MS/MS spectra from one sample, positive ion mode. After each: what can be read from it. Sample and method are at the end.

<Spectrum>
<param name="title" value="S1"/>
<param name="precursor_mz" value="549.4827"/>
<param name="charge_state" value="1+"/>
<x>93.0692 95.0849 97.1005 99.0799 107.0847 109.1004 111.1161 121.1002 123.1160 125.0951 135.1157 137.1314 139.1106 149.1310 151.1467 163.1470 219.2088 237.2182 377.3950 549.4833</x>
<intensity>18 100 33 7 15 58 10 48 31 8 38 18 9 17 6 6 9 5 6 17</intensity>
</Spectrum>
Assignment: Composition C35H65O4+; not identified further. Class: Glycerolipids. Elutes at 41.0 min.
Peak formulas, by exact mass: 549.4833 C35H65O4+ precursor | 219.2088 C16H27+ | 163.1470 C12H19+ | 151.1467 C11H19+ | 149.1310 C11H17+ | 139.1106 C9H15O+ | 137.1314 C10H17+ | 135.1157 C10H15+ | 125.0951 C8H13O+ | 123.1160 C9H15+ | 121.1002 C9H13+ | 111.1161 C8H15+ | 109.1004 C8H13+ | 107.0847 C8H11+ | 99.0799 C6H11O+ | 97.1005 C7H13+ | 95.0849 C7H11+ | 93.0692 C7H9+

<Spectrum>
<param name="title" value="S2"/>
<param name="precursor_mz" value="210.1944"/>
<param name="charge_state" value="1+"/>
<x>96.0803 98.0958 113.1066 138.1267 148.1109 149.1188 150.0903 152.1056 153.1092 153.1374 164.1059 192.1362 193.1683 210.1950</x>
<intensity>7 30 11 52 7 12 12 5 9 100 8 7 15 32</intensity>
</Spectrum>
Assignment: Ion C12H24N3+, likely [M+H]+ of C12H23N3; structure open. Elutes at 45.7 min.
Peak formulas, by exact mass: 210.1950 C12H24N3+ precursor | 193.1683 C12H21N2+ loss of NH3 | 153.1374 C9H17N2+ loss of C3H7N | 149.1188 C10H15N+• | 138.1267 C9H16N+ loss of C3H8N2 | 113.1066 C6H13N2+ loss of C6H11N | 98.0958 C6H12N+ loss of C6H12N2 | 96.0803 C6H10N+ loss of C6H14N2

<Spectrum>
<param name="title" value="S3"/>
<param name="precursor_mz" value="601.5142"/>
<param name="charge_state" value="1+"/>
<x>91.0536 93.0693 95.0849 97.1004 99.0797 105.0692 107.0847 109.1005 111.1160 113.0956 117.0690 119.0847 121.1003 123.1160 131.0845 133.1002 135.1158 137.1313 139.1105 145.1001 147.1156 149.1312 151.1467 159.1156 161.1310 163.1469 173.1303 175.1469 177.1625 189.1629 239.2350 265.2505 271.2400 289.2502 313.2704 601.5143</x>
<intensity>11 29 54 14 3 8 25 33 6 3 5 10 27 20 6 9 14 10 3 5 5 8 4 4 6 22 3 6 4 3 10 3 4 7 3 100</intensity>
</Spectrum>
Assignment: Ion C39H69O4+, likely [M+H-H2O]+ of C39H70O5; structure open. Class: Glycerolipids. Elutes at 44.2 min.
Peak formulas, by exact mass: 601.5143 C39H69O4+ precursor | 289.2502 C20H33O+ | 271.2400 C20H31+ | 265.2505 C18H33O+ | 239.2350 C16H31O+ | 189.1629 C14H21+ | 177.1625 C13H21+ | 175.1469 C13H19+ | 173.1303 C13H17+ | 163.1469 C12H19+ | 161.1310 C12H17+ | 159.1156 C12H15+ | 151.1467 C11H19+ | 149.1312 C11H17+ | 147.1156 C11H15+ | 145.1001 C11H13+ | 139.1105 C9H15O+ | 137.1313 C10H17+ | 135.1158 C10H15+ | 133.1002 C10H13+ | 131.0845 C10H11+ | 123.1160 C9H15+ | 121.1003 C9H13+ | 119.0847 C9H11+ | 117.0690 C9H9+ | 113.0956 C7H13O+ | 111.1160 C8H15+ | 109.1005 C8H13+ | 107.0847 C8H11+ | 105.0692 C8H9+ | 99.0797 C6H11O+ | 97.1004 C7H13+ | 95.0849 C7H11+ | 93.0693 C7H9+ | 91.0536 C7H7+

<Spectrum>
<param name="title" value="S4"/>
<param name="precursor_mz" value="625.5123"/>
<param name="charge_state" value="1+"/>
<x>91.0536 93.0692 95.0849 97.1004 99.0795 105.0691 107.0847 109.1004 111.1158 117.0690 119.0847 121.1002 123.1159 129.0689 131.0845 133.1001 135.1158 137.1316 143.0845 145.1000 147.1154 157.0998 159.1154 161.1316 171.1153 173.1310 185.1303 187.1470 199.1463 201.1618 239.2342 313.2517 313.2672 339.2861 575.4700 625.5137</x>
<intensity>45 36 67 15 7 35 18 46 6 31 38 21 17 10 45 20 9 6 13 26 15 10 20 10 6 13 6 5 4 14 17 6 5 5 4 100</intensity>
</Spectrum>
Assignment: Ion C41H69O4+, likely [M+H-H2O]+ of C41H70O5; structure open. Class: Glycerolipids. Elutes at 44.1 min.
Peak formulas, by exact mass: 625.5137 C41H69O4+ precursor | 339.2861 C21H39O3+ | 201.1618 C15H21+ | 199.1463 C15H19+ | 187.1470 C14H19+ | 185.1303 C14H17+ | 173.1310 C13H17+ | 171.1153 C13H15+ | 161.1316 C12H17+ | 159.1154 C12H15+ | 157.0998 C12H13+ | 147.1154 C11H15+ | 145.1000 C11H13+ | 143.0845 C11H11+ | 137.1316 C10H17+ | 135.1158 C10H15+ | 133.1001 C10H13+ | 131.0845 C10H11+ | 129.0689 C10H9+ | 123.1159 C9H15+ | 121.1002 C9H13+ | 119.0847 C9H11+ | 117.0690 C9H9+ | 111.1158 C8H15+ | 109.1004 C8H13+ | 107.0847 C8H11+ | 105.0691 C8H9+ | 99.0795 C6H11O+ | 97.1004 C7H13+ | 95.0849 C7H11+ | 93.0692 C7H9+ | 91.0536 C7H7+

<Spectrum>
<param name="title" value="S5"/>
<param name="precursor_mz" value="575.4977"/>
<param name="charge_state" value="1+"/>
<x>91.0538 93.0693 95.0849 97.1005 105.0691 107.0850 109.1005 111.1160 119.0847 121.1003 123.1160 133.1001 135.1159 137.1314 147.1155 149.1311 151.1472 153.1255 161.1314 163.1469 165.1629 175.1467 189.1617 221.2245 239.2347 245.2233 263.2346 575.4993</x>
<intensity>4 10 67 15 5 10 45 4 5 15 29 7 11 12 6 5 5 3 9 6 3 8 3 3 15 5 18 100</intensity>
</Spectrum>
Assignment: Composition C37H67O4+; not identified further. Class: Glycerolipids. Elutes at 43.7 min.
Peak formulas, by exact mass: 575.4993 C37H67O4+ precursor | 263.2346 C18H31O+ | 239.2347 C16H31O+ | 221.2245 C16H29+ | 189.1617 C14H21+ | 175.1467 C13H19+ | 165.1629 C12H21+ | 163.1469 C12H19+ | 161.1314 C12H17+ | 153.1255 C10H17O+ | 151.1472 C11H19+ | 149.1311 C11H17+ | 147.1155 C11H15+ | 137.1314 C10H17+ | 135.1159 C10H15+ | 133.1001 C10H13+ | 123.1160 C9H15+ | 121.1003 C9H13+ | 119.0847 C9H11+ | 111.1160 C8H15+ | 109.1005 C8H13+ | 107.0850 C8H11+ | 105.0691 C8H9+ | 97.1005 C7H13+ | 95.0849 C7H11+ | 93.0693 C7H9+ | 91.0538 C7H7+

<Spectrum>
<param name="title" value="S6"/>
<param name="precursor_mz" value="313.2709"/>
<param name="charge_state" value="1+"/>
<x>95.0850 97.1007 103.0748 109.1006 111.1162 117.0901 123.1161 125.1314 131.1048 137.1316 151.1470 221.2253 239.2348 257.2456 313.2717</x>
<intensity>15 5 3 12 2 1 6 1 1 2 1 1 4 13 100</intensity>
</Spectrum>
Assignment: Composition C19H37O3+; not identified further. Class: Glycerolipids. Elutes at 44.7 min.
Peak formulas, by exact mass: 313.2717 C19H37O3+ precursor | 257.2456 C16H33O2+ loss of C3H4O | 239.2348 C16H31O+ loss of C3H6O2 | 221.2253 C16H29+ loss of C3H8O3 | 151.1470 C11H19+ loss of C8H18O3 | 137.1316 C10H17+ loss of C9H20O3 | 131.1048 C7H15O2+ loss of C12H22O | 125.1314 C9H17+ loss of C10H20O3 | 123.1161 C9H15+ loss of C10H22O3 | 117.0901 C6H13O2+ loss of C13H24O | 111.1162 C8H15+ | 109.1006 C8H13+ | 103.0748 C5H11O2+ | 97.1007 C7H13+ | 95.0850 C7H11+

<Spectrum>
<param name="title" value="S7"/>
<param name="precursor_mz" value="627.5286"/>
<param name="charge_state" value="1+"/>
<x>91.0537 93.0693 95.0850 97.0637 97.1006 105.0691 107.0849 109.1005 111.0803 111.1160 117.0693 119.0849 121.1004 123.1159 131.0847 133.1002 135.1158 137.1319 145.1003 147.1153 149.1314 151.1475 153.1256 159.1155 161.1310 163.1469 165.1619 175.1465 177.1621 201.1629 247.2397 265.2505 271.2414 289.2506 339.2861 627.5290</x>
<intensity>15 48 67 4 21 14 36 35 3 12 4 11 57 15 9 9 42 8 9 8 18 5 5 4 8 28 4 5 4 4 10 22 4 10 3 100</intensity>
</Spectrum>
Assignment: Ion C41H71O4+, likely [M+H-H2O]+ of C41H72O5; structure open. Class: Glycerolipids. Elutes at 45.9 min.
Peak formulas, by exact mass: 627.5290 C41H71O4+ precursor | 339.2861 C21H39O3+ | 289.2506 C20H33O+ | 265.2505 C18H33O+ | 247.2397 C18H31+ | 201.1629 C15H21+ | 177.1621 C13H21+ | 175.1465 C13H19+ | 165.1619 C12H21+ | 163.1469 C12H19+ | 161.1310 C12H17+ | 159.1155 C12H15+ | 153.1256 C10H17O+ | 151.1475 C11H19+ | 149.1314 C11H17+ | 147.1153 C11H15+ | 145.1003 C11H13+ | 137.1319 C10H17+ | 135.1158 C10H15+ | 133.1002 C10H13+ | 131.0847 C10H11+ | 123.1159 C9H15+ | 121.1004 C9H13+ | 119.0849 C9H11+ | 117.0693 C9H9+ | 111.1160 C8H15+ | 111.0803 C7H11O+ | 109.1005 C8H13+ | 107.0849 C8H11+ | 105.0691 C8H9+ | 97.1006 C7H13+ | 97.0637 C6H9O+ | 95.0850 C7H11+ | 93.0693 C7H9+ | 91.0537 C7H7+

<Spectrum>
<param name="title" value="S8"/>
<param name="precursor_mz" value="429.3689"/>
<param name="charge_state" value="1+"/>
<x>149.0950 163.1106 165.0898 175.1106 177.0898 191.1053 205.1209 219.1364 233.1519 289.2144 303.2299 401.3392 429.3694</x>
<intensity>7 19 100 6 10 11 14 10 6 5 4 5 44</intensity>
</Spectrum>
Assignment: Composition C29H49O2+; not identified further. Class: Prenol lipids. Elutes at 44.9 min.
Peak formulas, by exact mass: 429.3694 C29H49O2+ precursor | 401.3392 C27H45O2+ loss of C2H4 | 303.2299 C20H31O2+ loss of C9H18 | 289.2144 C19H29O2+ loss of C10H20 | 233.1519 C15H21O2+ loss of C14H28 | 219.1364 C14H19O2+ | 205.1209 C13H17O2+ | 191.1053 C12H15O2+ | 177.0898 C11H13O2+ | 175.1106 C12H15O+ | 165.0898 C10H13O2+ | 163.1106 C11H15O+ | 149.0950 C10H13O+

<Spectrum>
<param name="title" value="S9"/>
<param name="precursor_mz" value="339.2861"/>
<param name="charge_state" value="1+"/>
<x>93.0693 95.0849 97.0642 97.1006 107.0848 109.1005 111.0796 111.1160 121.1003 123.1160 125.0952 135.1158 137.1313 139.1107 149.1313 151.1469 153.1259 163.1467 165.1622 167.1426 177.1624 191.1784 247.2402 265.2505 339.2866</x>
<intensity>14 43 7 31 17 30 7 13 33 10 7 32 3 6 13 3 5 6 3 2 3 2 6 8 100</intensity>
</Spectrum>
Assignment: Composition C21H39O3+; not identified further. Elutes at 45.4 min.
Peak formulas, by exact mass: 339.2866 C21H39O3+ precursor | 265.2505 C18H33O+ loss of C3H6O2 | 247.2402 C18H31+ loss of C3H8O3 | 191.1784 C14H23+ loss of C7H16O3 | 177.1624 C13H21+ loss of C8H18O3 | 167.1426 C11H19O+ loss of C10H20O2 | 165.1622 C12H21+ loss of C9H18O3 | 163.1467 C12H19+ loss of C9H20O3 | 153.1259 C10H17O+ loss of C11H22O2 | 151.1469 C11H19+ loss of C10H20O3 | 149.1313 C11H17+ loss of C10H22O3 | 139.1107 C9H15O+ | 137.1313 C10H17+ | 135.1158 C10H15+ | 125.0952 C8H13O+ | 123.1160 C9H15+ | 121.1003 C9H13+ | 111.1160 C8H15+ | 111.0796 C7H11O+ | 109.1005 C8H13+ | 107.0848 C8H11+ | 97.1006 C7H13+ | 97.0642 C6H9O+ | 95.0849 C7H11+ | 93.0693 C7H9+

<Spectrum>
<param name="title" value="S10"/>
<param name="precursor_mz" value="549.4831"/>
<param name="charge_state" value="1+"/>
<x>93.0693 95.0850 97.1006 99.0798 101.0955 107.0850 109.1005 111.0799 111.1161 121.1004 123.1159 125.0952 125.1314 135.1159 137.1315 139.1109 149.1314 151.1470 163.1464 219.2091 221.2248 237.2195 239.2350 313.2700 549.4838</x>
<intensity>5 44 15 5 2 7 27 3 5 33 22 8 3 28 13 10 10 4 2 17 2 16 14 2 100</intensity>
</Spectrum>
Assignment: Composition C35H65O4+; not identified further. Class: Glycerolipids. Elutes at 43.1 min.
Peak formulas, by exact mass: 549.4838 C35H65O4+ precursor | 239.2350 C16H31O+ | 237.2195 C16H29O+ | 221.2248 C16H29+ | 219.2091 C16H27+ | 163.1464 C12H19+ | 151.1470 C11H19+ | 149.1314 C11H17+ | 139.1109 C9H15O+ | 137.1315 C10H17+ | 135.1159 C10H15+ | 125.1314 C9H17+ | 125.0952 C8H13O+ | 123.1159 C9H15+ | 121.1004 C9H13+ | 111.1161 C8H15+ | 111.0799 C7H11O+ | 109.1005 C8H13+ | 107.0850 C8H11+ | 101.0955 C6H13O+ | 99.0798 C6H11O+ | 97.1006 C7H13+ | 95.0850 C7H11+ | 93.0693 C7H9+

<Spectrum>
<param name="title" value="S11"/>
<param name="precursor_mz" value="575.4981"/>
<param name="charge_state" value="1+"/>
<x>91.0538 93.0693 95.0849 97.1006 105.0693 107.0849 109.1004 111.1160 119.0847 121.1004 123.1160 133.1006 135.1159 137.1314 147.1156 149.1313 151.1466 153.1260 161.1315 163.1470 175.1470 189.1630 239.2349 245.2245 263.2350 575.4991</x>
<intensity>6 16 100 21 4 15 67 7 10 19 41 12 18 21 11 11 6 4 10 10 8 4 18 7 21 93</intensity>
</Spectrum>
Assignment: Composition C37H67O4+; not identified further. Class: Glycerolipids. Elutes at 44.8 min.
Peak formulas, by exact mass: 575.4991 C37H67O4+ precursor | 263.2350 C18H31O+ | 245.2245 C18H29+ | 239.2349 C16H31O+ | 189.1630 C14H21+ | 175.1470 C13H19+ | 163.1470 C12H19+ | 161.1315 C12H17+ | 153.1260 C10H17O+ | 151.1466 C11H19+ | 149.1313 C11H17+ | 147.1156 C11H15+ | 137.1314 C10H17+ | 135.1159 C10H15+ | 133.1006 C10H13+ | 123.1160 C9H15+ | 121.1004 C9H13+ | 119.0847 C9H11+ | 111.1160 C8H15+ | 109.1004 C8H13+ | 107.0849 C8H11+ | 105.0693 C8H9+ | 97.1006 C7H13+ | 95.0849 C7H11+ | 93.0693 C7H9+ | 91.0538 C7H7+

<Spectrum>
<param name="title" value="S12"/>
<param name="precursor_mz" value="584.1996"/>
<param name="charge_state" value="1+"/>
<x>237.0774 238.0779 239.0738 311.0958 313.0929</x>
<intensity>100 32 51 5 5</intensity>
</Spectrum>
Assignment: Formula only (level 4): ion C30H27FN7O5+; adduct uncertain. Elutes at 45.9 min.
Peak formulas, by exact mass: 313.0929 C12H14FN4O5+ | 311.0958 C21H12FN2+ | 239.0738 C7H9N7O3+• | 237.0774 C10H10FN4O2+

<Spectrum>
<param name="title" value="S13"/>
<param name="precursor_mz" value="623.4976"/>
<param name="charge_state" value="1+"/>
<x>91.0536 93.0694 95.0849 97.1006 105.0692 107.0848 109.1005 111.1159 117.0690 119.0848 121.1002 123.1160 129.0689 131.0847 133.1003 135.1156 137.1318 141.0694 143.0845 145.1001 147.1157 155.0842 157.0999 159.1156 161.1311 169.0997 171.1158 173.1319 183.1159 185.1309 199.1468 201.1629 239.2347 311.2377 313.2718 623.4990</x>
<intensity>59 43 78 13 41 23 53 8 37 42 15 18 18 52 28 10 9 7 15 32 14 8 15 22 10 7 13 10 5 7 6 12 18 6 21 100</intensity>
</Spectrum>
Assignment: Ion C41H67O4+, likely [M+H-H2O]+ of C41H68O5; structure open. Class: Glycerolipids. Elutes at 42.2 min.
Peak formulas, by exact mass: 623.4990 C41H67O4+ precursor | 313.2718 C19H37O3+ | 239.2347 C16H31O+ | 201.1629 C15H21+ | 199.1468 C15H19+ | 185.1309 C14H17+ | 183.1159 C14H15+ | 173.1319 C13H17+ | 171.1158 C13H15+ | 169.0997 C13H13+ | 161.1311 C12H17+ | 159.1156 C12H15+ | 157.0999 C12H13+ | 155.0842 C12H11+ | 147.1157 C11H15+ | 145.1001 C11H13+ | 143.0845 C11H11+ | 141.0694 C11H9+ | 137.1318 C10H17+ | 135.1156 C10H15+ | 133.1003 C10H13+ | 131.0847 C10H11+ | 129.0689 C10H9+ | 123.1160 C9H15+ | 121.1002 C9H13+ | 119.0848 C9H11+ | 117.0690 C9H9+ | 111.1159 C8H15+ | 109.1005 C8H13+ | 107.0848 C8H11+ | 105.0692 C8H9+ | 97.1006 C7H13+ | 95.0849 C7H11+ | 93.0694 C7H9+ | 91.0536 C7H7+

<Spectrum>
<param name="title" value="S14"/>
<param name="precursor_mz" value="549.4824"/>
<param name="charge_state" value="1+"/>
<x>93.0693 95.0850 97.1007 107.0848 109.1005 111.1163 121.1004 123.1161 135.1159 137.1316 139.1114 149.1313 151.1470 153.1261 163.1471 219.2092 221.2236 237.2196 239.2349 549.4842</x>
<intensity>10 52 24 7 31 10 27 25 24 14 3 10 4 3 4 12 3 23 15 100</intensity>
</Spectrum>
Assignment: Composition C35H65O4+; not identified further. Class: Glycerolipids. Elutes at 42.1 min.
Peak formulas, by exact mass: 549.4842 C35H65O4+ precursor | 239.2349 C16H31O+ | 237.2196 C16H29O+ | 219.2092 C16H27+ | 163.1471 C12H19+ | 153.1261 C10H17O+ | 151.1470 C11H19+ | 149.1313 C11H17+ | 139.1114 C9H15O+ | 137.1316 C10H17+ | 135.1159 C10H15+ | 123.1161 C9H15+ | 121.1004 C9H13+ | 111.1163 C8H15+ | 109.1005 C8H13+ | 107.0848 C8H11+ | 97.1007 C7H13+ | 95.0850 C7H11+ | 93.0693 C7H9+

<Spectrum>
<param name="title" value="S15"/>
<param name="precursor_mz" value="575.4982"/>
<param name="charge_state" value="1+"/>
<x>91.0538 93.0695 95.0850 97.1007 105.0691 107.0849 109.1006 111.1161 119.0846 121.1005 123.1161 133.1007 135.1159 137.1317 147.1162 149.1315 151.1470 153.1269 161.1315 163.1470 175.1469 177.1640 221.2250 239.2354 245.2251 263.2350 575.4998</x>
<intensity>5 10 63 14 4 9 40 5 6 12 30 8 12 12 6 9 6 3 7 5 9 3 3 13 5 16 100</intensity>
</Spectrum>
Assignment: Composition C37H67O4+; not identified further. Class: Glycerolipids. Elutes at 41.7 min.
Peak formulas, by exact mass: 575.4998 C37H67O4+ precursor | 263.2350 C18H31O+ | 245.2251 C18H29+ | 239.2354 C16H31O+ | 221.2250 C16H29+ | 175.1469 C13H19+ | 163.1470 C12H19+ | 161.1315 C12H17+ | 153.1269 C10H17O+ | 151.1470 C11H19+ | 149.1315 C11H17+ | 147.1162 C11H15+ | 137.1317 C10H17+ | 135.1159 C10H15+ | 133.1007 C10H13+ | 123.1161 C9H15+ | 121.1005 C9H13+ | 119.0846 C9H11+ | 111.1161 C8H15+ | 109.1006 C8H13+ | 107.0849 C8H11+ | 105.0691 C8H9+ | 97.1007 C7H13+ | 95.0850 C7H11+ | 93.0695 C7H9+ | 91.0538 C7H7+

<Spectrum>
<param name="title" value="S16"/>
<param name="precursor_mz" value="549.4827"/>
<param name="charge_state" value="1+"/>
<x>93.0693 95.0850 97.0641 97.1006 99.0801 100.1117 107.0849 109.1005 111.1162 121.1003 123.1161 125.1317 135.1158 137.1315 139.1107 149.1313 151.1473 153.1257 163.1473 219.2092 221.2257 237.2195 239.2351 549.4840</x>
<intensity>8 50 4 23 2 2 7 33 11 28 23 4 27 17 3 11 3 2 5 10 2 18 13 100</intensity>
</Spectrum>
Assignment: Composition C35H65O4+; not identified further. Class: Glycerolipids. Elutes at 45.0 min.
Peak formulas, by exact mass: 549.4840 C35H65O4+ precursor | 239.2351 C16H31O+ | 237.2195 C16H29O+ | 221.2257 C16H29+ | 219.2092 C16H27+ | 163.1473 C12H19+ | 153.1257 C10H17O+ | 151.1473 C11H19+ | 149.1313 C11H17+ | 139.1107 C9H15O+ | 137.1315 C10H17+ | 135.1158 C10H15+ | 125.1317 C9H17+ | 123.1161 C9H15+ | 121.1003 C9H13+ | 111.1162 C8H15+ | 109.1005 C8H13+ | 107.0849 C8H11+ | 99.0801 C6H11O+ | 97.1006 C7H13+ | 97.0641 C6H9O+ | 95.0850 C7H11+ | 93.0693 C7H9+

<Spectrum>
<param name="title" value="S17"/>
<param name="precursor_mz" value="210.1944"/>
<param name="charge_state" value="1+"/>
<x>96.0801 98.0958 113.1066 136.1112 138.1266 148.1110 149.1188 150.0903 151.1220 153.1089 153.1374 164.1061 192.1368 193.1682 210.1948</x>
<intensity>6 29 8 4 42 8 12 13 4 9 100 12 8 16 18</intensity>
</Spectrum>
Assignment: Ion C12H24N3+, likely [M+H]+ of C12H23N3; structure open. Elutes at 40.9 min.
Peak formulas, by exact mass: 210.1948 C12H24N3+ precursor | 193.1682 C12H21N2+ loss of NH3 | 153.1374 C9H17N2+ loss of C3H7N | 151.1220 C9H15N2+ loss of C3H9N | 149.1188 C10H15N+• | 138.1266 C9H16N+ loss of C3H8N2 | 136.1112 C9H14N+ loss of C3H10N2 | 113.1066 C6H13N2+ loss of C6H11N | 98.0958 C6H12N+ loss of C6H12N2 | 96.0801 C6H10N+ loss of C6H14N2

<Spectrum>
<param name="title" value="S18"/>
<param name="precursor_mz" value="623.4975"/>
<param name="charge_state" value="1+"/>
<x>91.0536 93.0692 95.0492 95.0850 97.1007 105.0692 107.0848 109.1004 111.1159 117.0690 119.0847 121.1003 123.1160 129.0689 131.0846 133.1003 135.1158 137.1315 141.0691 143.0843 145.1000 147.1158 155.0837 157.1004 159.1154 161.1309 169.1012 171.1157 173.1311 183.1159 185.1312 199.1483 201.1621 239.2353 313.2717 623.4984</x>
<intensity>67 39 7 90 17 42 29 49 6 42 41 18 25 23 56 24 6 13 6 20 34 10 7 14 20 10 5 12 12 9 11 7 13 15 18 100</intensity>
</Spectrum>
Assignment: Ion C41H67O4+, likely [M+H-H2O]+ of C41H68O5; structure open. Class: Glycerolipids. Elutes at 41.1 min.
Peak formulas, by exact mass: 623.4984 C41H67O4+ precursor | 313.2717 C19H37O3+ | 239.2353 C16H31O+ | 201.1621 C15H21+ | 185.1312 C14H17+ | 183.1159 C14H15+ | 173.1311 C13H17+ | 171.1157 C13H15+ | 161.1309 C12H17+ | 159.1154 C12H15+ | 157.1004 C12H13+ | 155.0837 C12H11+ | 147.1158 C11H15+ | 145.1000 C11H13+ | 143.0843 C11H11+ | 141.0691 C11H9+ | 137.1315 C10H17+ | 135.1158 C10H15+ | 133.1003 C10H13+ | 131.0846 C10H11+ | 129.0689 C10H9+ | 123.1160 C9H15+ | 121.1003 C9H13+ | 119.0847 C9H11+ | 117.0690 C9H9+ | 111.1159 C8H15+ | 109.1004 C8H13+ | 107.0848 C8H11+ | 105.0692 C8H9+ | 97.1007 C7H13+ | 95.0850 C7H11+ | 95.0492 C6H7O+ | 93.0692 C7H9+ | 91.0536 C7H7+

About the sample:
Sample origin: Mus musculus
Strain: C57BL/6J
Material: lung
Method: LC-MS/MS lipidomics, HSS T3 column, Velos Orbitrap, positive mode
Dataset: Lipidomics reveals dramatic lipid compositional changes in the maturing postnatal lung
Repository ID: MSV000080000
